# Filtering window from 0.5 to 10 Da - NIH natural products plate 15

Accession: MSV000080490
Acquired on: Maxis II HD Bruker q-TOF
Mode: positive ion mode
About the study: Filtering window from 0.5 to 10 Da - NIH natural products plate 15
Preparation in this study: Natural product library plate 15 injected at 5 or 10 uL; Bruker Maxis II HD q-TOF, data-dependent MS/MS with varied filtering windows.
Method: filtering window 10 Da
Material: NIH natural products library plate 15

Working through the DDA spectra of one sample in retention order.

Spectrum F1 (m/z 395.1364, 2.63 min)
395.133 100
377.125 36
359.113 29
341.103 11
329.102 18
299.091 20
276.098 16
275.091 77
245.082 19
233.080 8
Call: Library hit: aloesin; C19H22O9; [M+H]+; CC(=O)Cc1cc(=O)c2c(C)cc(O)c(C3OC(CO)C(O)C(O)C3O)c2o1. Compound class: Organic oxygen compounds / Organooxygen compounds.
Peak assignments: 395.133 precursor | 377.125 C19H21O8+ (loss of H2O) | 359.113 C19H19O7+ (loss of 2 H2O) | 341.103 C19H17O6+ (loss of 3 H2O) | 329.102 C18H17O6+ (loss of CH6O3) | 299.091 C17H15O5+ (loss of C2H8O4) | 275.091 C15H15O5+ | 245.082 C14H13O4+ | 233.080 C13H13O4+ from *c1c(O)cc(C)c2c(=O)cc(CC(C)=O)oc12

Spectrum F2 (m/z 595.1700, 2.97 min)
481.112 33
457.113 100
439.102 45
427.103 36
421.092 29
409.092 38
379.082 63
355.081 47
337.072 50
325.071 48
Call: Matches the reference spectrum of Vicenin 2. Formula C27H30O15, ion [M+H]+, structure O=c1cc(-c2ccc(O)cc2)oc2c(C3OC(CO)C(O)C(O)C3O)c(O)c(C3OC(CO)C(O)C(O)C3O)c(O)c12. The isomer 5,7-dihydroxy-3-(4-hydroxyphenyl)-6,8-bis[3,4,5-trihydroxy-6-(hydroxymethyl)oxan-2-yl]chromen-4-one (O=c1c(-c2ccc(O)cc2)coc2c(C3OC(CO)C(O)C(O)C3O)c(O)c(C3OC(CO)C(O)C(O)C3O)c(O)c12) fits about as well. Belongs to Phenylpropanoids and polyketides > Flavonoids.
Peak assignments: 481.112 C25H21O10+ | 457.113 C23H21O10+ | 427.103 C22H19O9+ | 355.081 C19H15O7+ | 337.072 C19H13O6+ | 325.071 C18H13O6+

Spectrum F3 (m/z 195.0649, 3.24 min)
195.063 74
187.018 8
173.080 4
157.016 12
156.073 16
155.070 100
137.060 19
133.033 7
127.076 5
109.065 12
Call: Ion C8H12NaO4+, likely [M+Na]+ of C8H12O4; structure open. Another ion of the same compound would help confirm this. (p = 0.90).
Peak assignments: 195.063 precursor | 155.070 C8H11O3+ (loss of HNaO) | 137.060 C8H9O2+ (loss of H3NaO2) | 127.076 C7H11O2+ (loss of CHNaO2) | 109.065 C7H9O+ (loss of CH3NaO3)

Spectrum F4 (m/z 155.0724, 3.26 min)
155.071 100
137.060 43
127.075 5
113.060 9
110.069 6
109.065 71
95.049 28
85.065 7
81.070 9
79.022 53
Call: Ion formula C8H11O3+; adduct and structure open. (p = 0.92) Co-elutes with F3, which gives this ion as a fragment: possibly formed in the source.
Peak assignments: 155.071 precursor | 137.060 C8H9O2+ (loss of H2O) | 127.075 C7H11O2+ (loss of CO) | 113.060 C6H9O2+ (loss of C2H2O) | 109.065 C7H9O+ (loss of CH2O2) | 95.049 C6H7O+ (loss of C2H4O2) | 85.065 C5H9O+ (loss of C3H2O2) | 81.070 C6H9+ (loss of C2H2O3)

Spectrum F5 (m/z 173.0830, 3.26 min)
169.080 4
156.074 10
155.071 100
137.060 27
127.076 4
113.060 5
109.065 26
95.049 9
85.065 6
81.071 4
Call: Ion C8H13O4+, likely [M+H]+ of C8H12O4; structure open. (p = 0.97).
Peak assignments: 155.071 C8H11O3+ (loss of H2O) | 137.060 C8H9O2+ (loss of 2 H2O) | 127.076 C7H11O2+ (loss of CH2O2) | 113.060 C6H9O2+ (loss of C2H4O2) | 109.065 C7H9O+ (loss of CH2O2 + H2O) | 95.049 C6H7O+ (loss of C2H6O3) | 85.065 C5H9O+ (loss of C3H4O3)

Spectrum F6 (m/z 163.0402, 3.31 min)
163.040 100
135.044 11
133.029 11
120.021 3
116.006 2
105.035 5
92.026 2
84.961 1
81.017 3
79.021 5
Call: Ion formula C9H7O3+; adduct and structure open. Possibly formed in the source. (p = 1.00).
Peak assignments: 135.044 C8H7O2+ (loss of CO) | 133.029 C8H5O2+ (loss of CH2O) | 120.021 C7H4O2+• | 92.026 C6H4O+•

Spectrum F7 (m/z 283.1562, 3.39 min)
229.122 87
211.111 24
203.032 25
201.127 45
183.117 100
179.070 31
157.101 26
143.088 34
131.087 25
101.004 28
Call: Ion C15H23O5+, likely [M+H]+ of C15H22O5; structure open. Likely class: Prenol lipids. (p = 0.98).
Peak assignments: 229.122 C15H17O2+ (loss of 3 H2O) | 201.127 C14H17O+ (loss of CH6O4) | 183.117 C14H15+ | 157.101 C12H13+ | 131.087 C10H11+

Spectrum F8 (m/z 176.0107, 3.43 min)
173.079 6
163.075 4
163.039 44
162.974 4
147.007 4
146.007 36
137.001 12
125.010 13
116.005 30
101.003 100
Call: No annotation.

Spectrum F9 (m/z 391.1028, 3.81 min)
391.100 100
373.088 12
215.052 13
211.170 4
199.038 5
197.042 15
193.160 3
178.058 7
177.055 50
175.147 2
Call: Ion formula C17H20NaO9+; adduct and structure open. (p = 0.92).
Peak assignments: 391.100 precursor | 373.088 C17H18NaO8+ (loss of H2O) | 215.052 C7H12NaO6+ | 199.038 C10H8NaO3+ | 197.042 C7H10NaO5+ | 177.055 C10H9O3+

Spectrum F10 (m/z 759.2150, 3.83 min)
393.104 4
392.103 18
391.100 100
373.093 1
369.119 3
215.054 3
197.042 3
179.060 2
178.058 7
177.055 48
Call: Ion formula C34H40NaO18+; adduct and structure open. (p = 0.97).
Peak assignments: 391.100 C17H20NaO9+ | 177.055 C10H9O3+

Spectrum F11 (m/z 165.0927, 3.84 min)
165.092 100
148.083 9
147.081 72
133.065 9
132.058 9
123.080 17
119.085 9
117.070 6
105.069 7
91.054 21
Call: Ion C10H13O2+, likely [M+H]+ of C10H12O2; structure open. (p = 0.98).
Peak assignments: 165.092 precursor | 147.081 C10H11O+ (loss of H2O) | 133.065 C9H9O+ (loss of CH4O) | 132.058 C9H8O+• | 123.080 C8H11O+ (loss of C2H2O) | 119.085 C9H11+ (loss of CH2O2) | 117.070 C9H9+ (loss of CH4O2) | 105.069 C8H9+ (loss of C2H4O2) | 91.054 C7H7+ (loss of C3H6O2)
Candidates for C10H12O2 [M+H]+, with the chance of each: 1-(2-methoxy-6-methylphenyl)ethanone, COc1cccc(C)c1C(C)=O: 0.15 | 1-(2-methoxy-3-methylphenyl)ethanone, COc1c(C)cccc1C(C)=O: 0.08 | 1-(2-methoxy-4-methylphenyl)ethanone, COc1cc(C)ccc1C(C)=O: 0.03 | something else: 0.74

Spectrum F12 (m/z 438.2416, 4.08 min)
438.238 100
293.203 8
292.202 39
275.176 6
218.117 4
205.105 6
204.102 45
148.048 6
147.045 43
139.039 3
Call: Putatively Dicoumaroyl Spermidine (C25H31N3O4, [M+H]+): O=C(C=Cc1ccc(O)cc1)NCCCCNCCCNC(=O)C=Cc1ccc(O)cc1.
Peak assignments: 438.238 precursor | 292.202 C16H26N3O2+ | 275.176 C16H23N2O2+ | 204.102 C12H14NO2+ from *CCCNC(=O)C=Cc1ccc(O)cc1 | 147.045 C9H7O2+ coumaroyl acylium

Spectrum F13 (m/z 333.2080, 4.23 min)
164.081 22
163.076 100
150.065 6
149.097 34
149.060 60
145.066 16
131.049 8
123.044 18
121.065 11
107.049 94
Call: Ion formula C20H29O4+; adduct and structure open. (p = 0.97).
Peak assignments: 163.076 C10H11O2+ | 149.097 C10H13O+ | 149.060 C9H9O2+ | 145.066 C10H9O+ | 131.049 C9H7O+ | 123.044 C7H7O2+ | 121.065 C8H9O+ | 107.049 C7H7O+

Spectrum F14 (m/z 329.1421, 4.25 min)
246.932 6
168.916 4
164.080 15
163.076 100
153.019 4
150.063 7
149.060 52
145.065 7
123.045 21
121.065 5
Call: Ion formula C19H21O5+; adduct and structure open. (p = 1.00).
Peak assignments: 163.076 C10H11O2+ | 153.019 C7H5O4+ | 149.060 C9H9O2+ | 145.065 C10H9O+ | 123.045 C7H7O2+ | 121.065 C8H9O+
Candidates, with the chance of each: 1,7-bis(3,4-dihydroxyphenyl)-6-hydroxyheptan-3-one, O=C(CCc1ccc(O)c(O)c1)CCC(O)Cc1ccc(O)c(O)c1 as [M+H-H2O]+: 0.29 | Hirsutanonol, O=C(CCc1ccc(O)c(O)c1)CC(O)CCc1ccc(O)c(O)c1 as [M+H-H2O]+: 0.10 | hirsutanone, O=C(C=CCCc1ccc(O)c(O)c1)CCc1ccc(O)c(O)c1 as [M+H]+: 0.05 | something else: 0.56

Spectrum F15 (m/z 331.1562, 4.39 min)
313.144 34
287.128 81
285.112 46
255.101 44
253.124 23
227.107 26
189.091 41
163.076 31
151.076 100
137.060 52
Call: Ion C19H23O5+, likely [M+H]+ of C19H22O5; structure open. (p = 0.93).
Peak assignments: 313.144 C19H21O4+ (loss of H2O) | 287.128 C17H19O4+ (loss of C2H4O) | 285.112 C17H17O4+ (loss of C2H6O) | 255.101 C16H15O3+ (loss of C3H8O2) | 253.124 C17H17O2+ (loss of C2H6O3) | 227.107 C15H15O2+ | 189.091 C12H13O2+ | 163.076 C10H11O2+ | 151.076 C9H11O2+ | 137.060 C8H9O2+

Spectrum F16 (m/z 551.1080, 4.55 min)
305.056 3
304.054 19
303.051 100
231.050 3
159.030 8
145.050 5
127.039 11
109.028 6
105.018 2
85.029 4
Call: Level 2: Quercetin 3-O-malonylglucoside | C24H22O15 | [M+H]+ | Oc1cc(-c2oc3cc(O)cc(O)c3c(=O)c2OC2OC(COC(=O)CC(=O)O)C(O)C(O)C2O)ccc1O A positional isomer or stereoisomer could give the same spectrum.
Peak assignments: 303.051 C15H11O7+ | 231.050 C9H11O7+ | 159.030 C6H7O5+ | 145.050 C6H9O4+ | 127.039 C6H7O3+ | 109.028 C6H5O2+ | 85.029 C4H5O2+

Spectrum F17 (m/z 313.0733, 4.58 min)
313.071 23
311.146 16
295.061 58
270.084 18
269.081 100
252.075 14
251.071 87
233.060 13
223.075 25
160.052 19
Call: Level 3: C17H12O6 | [M+H]+ | 4-(3,4-dihydroxyphenyl)-6,7-dihydroxynaphthalene-2-carboxylic acid or isomer | c1(-c2ccc(O)c(O)c2)cc(C(=O)O)cc2cc(O)c(O)cc12. Belongs to Benzenoids / Naphthalenes.
Peak assignments: 313.071 precursor | 295.061 C17H11O5+ (loss of H2O) | 269.081 C16H13O4+ (loss of CO2) | 251.071 C16H11O3+ (loss of CH2O3) | 233.060 C16H9O2+ (loss of CH4O4) | 223.075 C15H11O2+ (loss of C2H2O4) | 160.052 C10H8O2+•

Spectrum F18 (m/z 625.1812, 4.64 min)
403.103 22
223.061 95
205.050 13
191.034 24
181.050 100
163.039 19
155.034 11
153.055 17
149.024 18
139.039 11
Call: Ion formula C28H33O16+; adduct and structure open. (p = 0.99).
Peak assignments: 403.103 C20H19O9+ | 223.061 C11H11O5+ | 205.050 C11H9O4+ | 191.034 C10H7O4+ | 181.050 C9H9O4+ | 163.039 C9H7O3+ | 155.034 C7H7O4+ | 153.055 C8H9O3+ | 149.024 C8H5O3+ | 139.039 C7H7O3+

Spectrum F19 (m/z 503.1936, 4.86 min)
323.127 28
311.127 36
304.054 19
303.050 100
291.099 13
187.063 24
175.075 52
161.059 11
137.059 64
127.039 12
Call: Ion formula C26H31O10+; adduct and structure open. (p = 0.95).
Peak assignments: 323.127 C20H19O4+ | 311.127 C19H19O4+ | 303.050 C15H11O7+ | 175.075 C11H11O2+ | 161.059 C10H9O2+ | 127.039 C6H7O3+
Candidates for C26H32O11 [M+H-H2O]+, with the chance of each: Dehydrodiconiferyl alcohol 4-O-beta-D-glucopyranoside, COc1cc(C2Oc3c(OC)cc(C=CCO)cc3C2CO)ccc1OC1OC(CO)C(O)C(O)C1O: 0.16 | something else: 0.84

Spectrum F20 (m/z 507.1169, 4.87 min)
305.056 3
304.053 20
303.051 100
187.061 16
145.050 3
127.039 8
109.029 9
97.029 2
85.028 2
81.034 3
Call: Quercetin-3-O-glucosyl-6''-acetate, C23H22O13, [M+H]+, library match (level 2). SMILES CC(=O)OCC1OC(Oc2c(-c3ccc(O)c(O)c3)oc3cc(O)cc(O)c3c2=O)C(O)C(O)C1O A positional isomer or stereoisomer could give the same spectrum. Compound class: Phenylpropanoids and polyketides / Flavonoids.
Peak assignments: 303.051 C15H11O7+ | 187.061 C8H11O5+ | 145.050 C6H9O4+ | 127.039 C6H7O3+ | 109.029 C6H5O2+ | 97.029 C5H5O2+ | 85.028 C4H5O2+ | 81.034 C5H5O+

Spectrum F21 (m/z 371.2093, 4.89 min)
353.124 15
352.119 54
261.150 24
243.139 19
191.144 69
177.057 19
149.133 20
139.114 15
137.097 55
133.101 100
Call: Ion formula C19H31O7+; adduct and structure open. (p = 0.96).
Peak assignments: 261.150 C16H21O3+ | 243.139 C16H19O2+ | 191.144 C13H19O+ | 149.133 C11H17+ | 137.097 C9H13O+ | 133.101 C10H13+

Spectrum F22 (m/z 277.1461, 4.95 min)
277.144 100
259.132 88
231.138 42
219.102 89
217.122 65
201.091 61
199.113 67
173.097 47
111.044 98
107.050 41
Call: Ion formula C16H21O4+; adduct and structure open. (p = 0.96).
Peak assignments: 277.144 precursor | 259.132 C16H19O3+ (loss of H2O) | 231.138 C15H19O2+ (loss of CH2O2) | 219.102 C13H15O3+ (loss of C3H6O) | 217.122 C14H17O2+ (loss of C2H4O2) | 201.091 C13H13O2+ (loss of C3H8O2) | 199.113 C14H15O+ (loss of C2H6O3) | 173.097 C12H13O+ | 111.044 C6H7O2+ | 107.050 C7H7O+

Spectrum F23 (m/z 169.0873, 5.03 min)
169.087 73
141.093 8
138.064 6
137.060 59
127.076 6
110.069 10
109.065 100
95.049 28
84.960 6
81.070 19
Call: Ion C9H13O3+, likely [M+H]+ of C9H12O3; structure open. (p = 0.91).
Peak assignments: 169.087 precursor | 137.060 C8H9O2+ (loss of CH4O) | 127.076 C7H11O2+ (loss of C2H2O) | 109.065 C7H9O+ (loss of C2H4O2) | 95.049 C6H7O+ (loss of C3H6O2) | 81.070 C6H9+ (loss of C3H4O3)

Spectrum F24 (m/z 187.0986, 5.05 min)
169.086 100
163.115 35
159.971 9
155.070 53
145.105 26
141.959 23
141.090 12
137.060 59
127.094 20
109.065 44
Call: Ion C9H15O4+, likely [M+H]+ of C9H14O4; structure open. (p = 0.91).
Peak assignments: 169.086 C9H13O3+ (loss of H2O) | 155.070 C8H11O3+ (loss of CH4O) | 137.060 C8H9O2+ (loss of CH6O2) | 109.065 C7H9O+ (loss of C2H6O3)

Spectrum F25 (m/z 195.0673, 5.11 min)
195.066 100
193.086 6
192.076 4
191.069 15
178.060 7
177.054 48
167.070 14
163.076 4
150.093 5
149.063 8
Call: Ion C10H11O4+, likely [M+H]+ of C10H10O4; structure open. (p = 0.90).
Peak assignments: 195.066 precursor | 177.054 C10H9O3+ (loss of H2O) | 167.070 C9H11O3+ (loss of CO)

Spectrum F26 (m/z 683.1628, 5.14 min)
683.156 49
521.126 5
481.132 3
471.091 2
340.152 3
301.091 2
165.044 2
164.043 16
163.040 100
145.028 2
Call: Ion C31H32NaO16+, likely [M+Na]+ of C31H32O16; structure open. (p = 0.96).
Peak assignments: 683.156 precursor | 521.126 C22H26NaO13+ | 163.040 C9H7O3+
Candidates for C31H32O16 [M+Na]+, with the chance of each: CC(O)(CC(=O)O)CC(=O)OC1C(OC(=O)C=Cc2ccc(O)c(O)c2)CC(O)(C(=O)O)CC1OC(=O)C=Cc1ccc(O)c(O)c1: 0.17 | COC(=O)C1(O)CC(OC(=O)C=Cc2ccc(O)c(O)c2)C(OC(=O)C(C)(O)CC(=O)O)C(OC(=O)C=Cc2ccc(O)c(O)c2)C1: 0.16 | CC(O)(CC(=O)O)CC(=O)OC1CC(O)(C(=O)O)CC(OC(=O)C=Cc2ccc(O)c(O)c2)C1OC(=O)C=Cc1ccc(O)c(O)c1: 0.07 | something else: 0.60

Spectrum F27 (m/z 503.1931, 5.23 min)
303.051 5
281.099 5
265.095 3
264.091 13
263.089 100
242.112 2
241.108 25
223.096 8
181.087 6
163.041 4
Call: Ion formula C24H32NaO10+; adduct and structure open. (p = 0.97).
Peak assignments: 303.051 C15H11O7+ | 263.089 C12H16NaO5+ | 241.108 C12H17O5+ | 223.096 C12H15O4+ | 181.087 C10H13O3+

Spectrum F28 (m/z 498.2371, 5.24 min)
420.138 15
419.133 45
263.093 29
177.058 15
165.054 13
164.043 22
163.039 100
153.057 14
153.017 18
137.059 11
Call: Ion formula C24H36NO10+; adduct and structure open. Another ion of the same compound would help confirm this. (p = 0.94).
Peak assignments: 263.093 C14H15O5+ | 177.058 C13H7N+• | 165.054 C9H9O3+ | 163.039 C9H7O3+

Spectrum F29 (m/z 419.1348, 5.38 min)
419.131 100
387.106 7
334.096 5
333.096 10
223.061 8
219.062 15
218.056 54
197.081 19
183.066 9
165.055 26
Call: Ion C19H24NaO9+, likely [M+Na]+ of C19H24O9; structure open. Likely class: Benzene and substituted derivatives. (p = 0.95).
Peak assignments: 419.131 precursor | 387.106 C18H20NaO8+ (loss of CH4O) | 223.061 C11H11O5+ | 218.056 C10H11NaO4+• | 197.081 C10H13O4+ | 183.066 C9H11O4+ | 165.055 C9H9O3+

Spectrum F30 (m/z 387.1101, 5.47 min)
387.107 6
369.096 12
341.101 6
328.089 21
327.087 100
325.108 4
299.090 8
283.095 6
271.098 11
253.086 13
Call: [M+H]+ of C20H18O8. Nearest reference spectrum 2-[3-[3-hydroxy-4-(4-hydroxyphenyl)-2,5-dimethoxyphenyl]-5-oxo-2H-furan-2-yl]acetic acid, COc1cc(C2=CC(=O)OC2CC(=O)O)c(OC)c(O)c1-c1ccc(O)cc1; the fit is partial, so an isomer is as likely.
Peak assignments: 387.107 precursor | 369.096 C20H17O7+ (loss of H2O) | 341.101 C19H17O6+ (loss of CH2O2) | 327.087 C18H15O6+ (loss of C2H4O2) | 325.108 C19H17O5+ (loss of CH2O3) | 299.090 C17H15O5+ (loss of C3H4O3) | 271.098 C16H15O4+ | 253.086 C16H13O3+
